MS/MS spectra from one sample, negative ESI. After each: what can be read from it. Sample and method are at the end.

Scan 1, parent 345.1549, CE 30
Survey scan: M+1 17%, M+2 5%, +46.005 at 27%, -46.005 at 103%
57.035 (212) "C3H5O-"
59.014 (999) "C2H3O2-"
87.009 (286) "C3H3O3-"
99.045 (194) "C5H7O2-"
109.940 (120)
113.062 (159) "C6H9O2-"
182.175 (116)
221.745 (128)
314.001 (115)
345.156 (291) "C16H25O8- (precursor)"
Best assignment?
Composition C16H25O8-; not identified further. Retention time: 14.6 min.

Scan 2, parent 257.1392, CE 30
57.035 (250) "C3H5O-"
59.014 (441) "C2H3O2-"
87.009 (361) "C3H3O3-"
87.045 (261) "C4H7O2-"
153.092 (282) "C9H13O2-"
155.072 (418) "C8H11O3-"
167.993 (212)
257.141 (999) "C13H21O5- (precursor)"
Which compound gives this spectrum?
Composition C13H21O5-; not identified further. Retention time: 14.6 min.

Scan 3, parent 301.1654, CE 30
59.014 (999) "C2H3O2-"
87.009 (282) "C3H3O3-"
301.164 (374) "C15H25O6- (precursor)"
Annotation?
Composition C15H25O6-; not identified further. Retention time: 14.6 min.

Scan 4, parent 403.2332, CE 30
55.007 (163)
55.064 (169)
57.034 (224) "C3H5O-"
59.014 (999) "C2H3O2-"
80.894 (176)
87.009 (260) "C3H3O3-"
97.066 (390) "C6H9O-"
99.045 (235) "C5H7O2-"
113.060 (344) "C6H9O2-"
175.122 (208)
250.160 (224)
393.086 (195)
Which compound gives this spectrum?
Composition C20H35O8-; not identified further. Retention time: 14.6 min.

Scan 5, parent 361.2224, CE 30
57.035 (235) "C3H5O-"
59.014 (999) "C2H3O2-"
61.064 (189)
73.029 (293) "C3H5O2-"
174.805 (202)
293.201 (218)
358.404 (181)
Identity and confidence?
Composition C18H33O7-; not identified further. Retention time: 14.6 min.

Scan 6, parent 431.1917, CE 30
59.014 (999) "C2H3O2-"
87.009 (316) "C3H3O3-"
97.066 (330) "C6H9O-"
113.061 (363) "C6H9O2-"
143.072 (232) "C7H11O3-"
276.732 (212)
Best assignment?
Composition C20H31O10-; not identified further. Retention time: 14.6 min.

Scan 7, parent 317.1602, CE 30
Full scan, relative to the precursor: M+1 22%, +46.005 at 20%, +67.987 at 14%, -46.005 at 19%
57.034 (290) "C3H5O-"
59.014 (999) "C2H3O2-"
87.009 (427) "C3H3O3-"
95.050 (175) "C6H7O-"
99.045 (843) "C5H7O2-"
129.056 (198) "C6H9O3-"
222.245 (177)
317.161 (668) "C15H25O7- (precursor)"
Which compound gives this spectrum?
Composition C15H25O7-; not identified further. Retention time: 14.6 min.

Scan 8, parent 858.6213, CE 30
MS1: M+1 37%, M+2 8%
91.945 (30)
139.833 (34)
140.851 (35)
168.043 (41) "C4H11NO4P-"
188.972 (30)
224.071 (55)
267.232 (61)
279.233 (286) "C18H31O2-"
281.248 (578) "C18H33O2-"
295.264 (999) "C19H35O2-"
295.306 (43)
296.269 (68)
297.280 (206) "C19H37O2-"
309.280 (40)
673.083 (34)
784.587 (339) "C44H83NO8P- loss of C3H6O2"
785.601 (78)
What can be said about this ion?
PC 37:2, C45H86NO8P, [M+CH3COO]-; phosphatidylcholine by its class-specific fragments. Retention time: 14.6 min.

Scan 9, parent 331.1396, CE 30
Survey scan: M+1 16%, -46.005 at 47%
59.014 (999) "C2H3O2-"
87.009 (115) "C3H3O3-"
168.960 (78)
271.121 (130)
Which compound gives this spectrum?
Composition C15H23O8-; not identified further. Retention time: 14.6 min.

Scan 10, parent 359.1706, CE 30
59.014 (999) "C2H3O2-"
87.009 (184) "C3H3O3-"
87.045 (154) "C4H7O2-"
113.061 (125) "C6H9O2-"
Identity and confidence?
Composition C17H27O8-; not identified further. Retention time: 14.6 min.

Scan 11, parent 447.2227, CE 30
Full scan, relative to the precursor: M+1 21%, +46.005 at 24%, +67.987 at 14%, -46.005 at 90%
59.014 (999) "C2H3O2-"
61.903 (196)
87.009 (299) "C3H3O3-"
99.045 (225) "C5H7O2-"
139.879 (187)
354.403 (190)
435.855 (217)
Which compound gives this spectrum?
Composition C21H35O10-; not identified further. Retention time: 14.6 min.

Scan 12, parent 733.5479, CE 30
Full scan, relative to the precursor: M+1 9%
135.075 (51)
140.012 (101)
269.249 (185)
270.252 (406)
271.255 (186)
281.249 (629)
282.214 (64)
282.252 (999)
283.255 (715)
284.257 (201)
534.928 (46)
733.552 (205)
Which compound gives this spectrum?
No annotation. Retention time: 14.6 min.

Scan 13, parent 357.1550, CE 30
59.014 (999) "C2H3O2-"
87.009 (384) "C3H3O3-"
113.060 (237) "C6H9O2-"
143.071 (274) "C7H11O3-"
198.994 (249)
244.776 (238)
281.893 (236)
Annotation?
Composition C17H25O8-; not identified further. Retention time: 14.6 min.

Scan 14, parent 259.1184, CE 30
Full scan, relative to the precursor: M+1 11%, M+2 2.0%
57.035 (191) "C3H5O-"
59.014 (503) "C2H3O2-"
87.009 (674) "C3H3O3-"
99.045 (199) "C5H7O2-"
143.071 (228) "C7H11O3-"
259.119 (999) "C12H19O6- (precursor)"
Identity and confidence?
Composition C12H19O6-; not identified further. Retention time: 14.6 min.

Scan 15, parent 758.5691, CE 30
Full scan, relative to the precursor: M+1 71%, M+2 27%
168.043 (49) "C4H11NO4P-"
255.233 (125) "C16H31O2-"
281.249 (999) "C18H33O2-"
281.285 (73) "C19H37O-"
282.251 (45)
295.265 (172) "C19H35O2-"
405.279 (42) "C28H37O2-"
494.326 (92) "C24H49NO7P-"
758.574 (328) "C42H81NO8P- (precursor)"
Annotation?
Composition C42H81NO8P-; not identified further. Class: Glycerophospholipids. Retention time: 14.6 min.

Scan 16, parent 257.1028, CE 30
57.035 (431) "C3H5O-"
87.009 (744) "C3H3O3-"
97.066 (470) "C6H9O-"
153.092 (797) "C9H13O2-"
155.072 (451)
213.114 (391)
213.150 (504)
257.104 (999) "C12H17O6- (precursor)"
Identity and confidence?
Composition C12H17O6-; not identified further. Retention time: 14.6 min.

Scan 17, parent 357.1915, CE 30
50.919 (218)
59.014 (999) "C2H3O2-"
87.009 (570) "C3H3O3-"
113.061 (251) "C6H9O2-"
143.071 (439) "C7H11O3-"
354.707 (263)
357.193 (321) "C18H29O7- (precursor)"
What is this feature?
Composition C18H29O7-; not identified further. Retention time: 14.6 min.

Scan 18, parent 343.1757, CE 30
59.014 (999) "C2H3O2-"
87.009 (307) "C3H3O3-"
122.960 (258)
332.108 (231)
What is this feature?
Composition C17H27O7-; not identified further. Retention time: 14.6 min.

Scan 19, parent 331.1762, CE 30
59.014 (999) "C2H3O2-"
81.927 (56)
87.008 (98) "C3H3O3-"
97.066 (76) "C6H9O-"
113.061 (62) "C6H9O2-"
139.076 (62) "C8H11O2-"
271.120 (101)
331.179 (122) "C16H27O7- (precursor)"
What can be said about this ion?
Composition C16H27O7-; not identified further. Retention time: 14.6 min.

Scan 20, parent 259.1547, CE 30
57.035 (203) "C3H5O-"
59.014 (587) "C2H3O2-"
73.030 (149) "C3H5O2-"
87.009 (999) "C3H3O3-"
99.045 (197) "C5H7O2-"
111.081 (150) "C7H11O-"
143.071 (182) "C7H11O3-"
257.141 (133)
259.155 (446) "C13H23O5- (precursor)"
Annotation?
Composition C13H23O5-; not identified further. Retention time: 14.7 min.

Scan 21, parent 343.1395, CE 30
57.034 (319) "C3H5O-"
59.014 (999) "C2H3O2-"
87.009 (317) "C3H3O3-"
90.092 (241)
What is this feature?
Composition C16H23O8-; not identified further. Retention time: 14.7 min.

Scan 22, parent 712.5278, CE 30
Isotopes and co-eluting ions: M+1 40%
265.218 (52) "C17H29O2-"
266.222 (41)
267.233 (999) "C17H31O2-"
268.237 (60)
446.305 (50) "C23H45NO5P-"
464.316 (66)
Identity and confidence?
Ion formula probably C40H75NO7P-. Retention time: 14.7 min.

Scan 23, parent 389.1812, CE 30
59.014 (999) "C2H3O2-"
87.009 (66) "C3H3O3-"
97.066 (39)
116.050 (42)
183.941 (36)
Identity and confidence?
Composition C18H29O9-; not identified further. Retention time: 14.7 min.

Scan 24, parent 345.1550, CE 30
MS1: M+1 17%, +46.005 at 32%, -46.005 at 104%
57.035 (233) "C3H5O-"
59.014 (999) "C2H3O2-"
82.978 (167)
87.009 (293) "C3H3O3-"
99.046 (241) "C5H7O2-"
106.960 (183)
113.061 (196) "C6H9O2-"
228.285 (166)
345.155 (414) "C16H25O8- (precursor)"
Which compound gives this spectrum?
Composition C16H25O8-; not identified further. Retention time: 14.7 min.

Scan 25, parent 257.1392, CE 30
57.035 (274) "C3H5O-"
59.014 (403) "C2H3O2-"
63.023 (220) "C5H3-"
73.030 (279) "C3H5O2-"
87.009 (398) "C3H3O3-"
137.061 (281) "C8H9O2-"
153.093 (316) "C9H13O2-"
257.140 (999) "C13H21O5- (precursor)"
Identity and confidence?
Composition C13H21O5-; not identified further. Retention time: 14.7 min.

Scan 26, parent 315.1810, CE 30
59.014 (999) "C2H3O2-"
87.009 (205) "C3H3O3-"
315.184 (259) "C16H27O6- (precursor)"
Which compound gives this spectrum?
Composition C16H27O6-; not identified further. Retention time: 14.7 min.

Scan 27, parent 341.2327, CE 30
58.006 (292)
59.014 (423) "C2H3O2-"
87.009 (319) "C3H3O3-"
341.234 (999) "C19H33O5- (precursor)"
Which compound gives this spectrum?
Composition C19H33O5-; not identified further. Retention time: 14.7 min.

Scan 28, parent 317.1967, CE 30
57.035 (327) "C3H5O-"
59.014 (999) "C2H3O2-"
73.030 (198) "C3H5O2-"
87.009 (393) "C3H3O3-"
97.066 (283) "C6H9O-"
99.045 (753) "C5H7O2-"
113.061 (380) "C6H9O2-"
317.198 (358) "C16H29O6- (precursor)"
What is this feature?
Composition C16H29O6-; not identified further. Retention time: 14.7 min.

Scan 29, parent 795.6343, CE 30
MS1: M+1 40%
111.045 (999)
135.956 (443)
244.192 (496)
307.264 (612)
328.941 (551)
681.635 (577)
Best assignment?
Unassigned. Retention time: 14.7 min.

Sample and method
Source: Caenorhabditis elegans
Acquired on: Thermo Orbitrap ID-X Tribrid
Run details: method: negative mode lipidomics, C18; genotype: osm-8(dr170) ptr-23(dr180) double mutant; material: whole worms (day 1 adults); time: day 1 adult; medium: NGM plates with OP50, 51 mM NaCl; chromatography: Reversed phase; Thermo Accucore Vanquish C18+ UHPLC (100 x 2.1mm, 1.5um)
Study: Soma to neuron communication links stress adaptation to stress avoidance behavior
